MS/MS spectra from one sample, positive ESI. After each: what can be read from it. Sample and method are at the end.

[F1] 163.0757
**5–20 %** 123.0439 [C7H7O2+ (loss of C3H4)]
**> 20 %** 105.0349 [C7H5O+ (loss of C3H6O)] / 163.0761 [C10H11O2+ precursor]
Annotation?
The ion is C10H11O2+. Possibly formed in the source. Eluted at 8.2 min.

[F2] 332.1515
**≤ 5 %** 105.0336
**5–20 %** 149.0045 / 150.0631 / 315.1320
**> 20 %** 149.0590 [C9H9O2+ (piece *CCOC(=O)c1ccccc1)]
Best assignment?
Best structure, with high confidence: Diethylene glycol dibenzoate, O=C(OCCOCCOC(=O)c1ccccc1)c1ccccc1 (C18H18O5, [M+NH4]+). Likely class: Benzene and substituted derivatives. Eluted at 3.1 min.
Possible structures for C18H18O5 [M+NH4]+ (probability): 95% Diethylene glycol dibenzoate, O=C(OCCOCCOC(=O)c1ccccc1)c1ccccc1; 5% other

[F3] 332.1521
**≤ 5 %** 181.1236 [C11H17O2+] / 187.0405 / 315.1034
**5–20 %** 105.0351 [C7H5O+ benzoyl] / 149.0251 / 150.0660 / 191.0232
**> 20 %** 149.0609 [C9H9O2+ (piece *CCOC(=O)c1ccccc1)]
Best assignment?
Best structure, with high confidence: Diethylene glycol dibenzoate, O=C(OCCOCCOC(=O)c1ccccc1)c1ccccc1 (C18H18O5, [M+NH4]+). Eluted at 3.1 min.
Possible structures for C18H18O5 [M+NH4]+ (probability): 95% Diethylene glycol dibenzoate, O=C(OCCOCCOC(=O)c1ccccc1)c1ccccc1; 5% other

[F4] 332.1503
**≤ 5 %** 148.9453 / 148.9912 / 151.0551 [C12H7+] / 255.2334
**5–20 %** 105.0342 [C7H5O+ benzoyl] / 150.0601 / 315.1211 [C18H19O5+ (loss of NH3)]
**> 20 %** 149.0610 [C9H9O2+ (piece *CCOC(=O)c1ccccc1)]
What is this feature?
Best structure, with high confidence: Diethylene glycol dibenzoate, O=C(OCCOCCOC(=O)c1ccccc1)c1ccccc1 (C18H18O5, [M+NH4]+). Eluted at 5.3 min.
Possible structures for C18H18O5 [M+NH4]+ (probability): 96% Diethylene glycol dibenzoate, O=C(OCCOCCOC(=O)c1ccccc1)c1ccccc1; 4% other

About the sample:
Mass spectrometer: maXis
Run type: blank
Method: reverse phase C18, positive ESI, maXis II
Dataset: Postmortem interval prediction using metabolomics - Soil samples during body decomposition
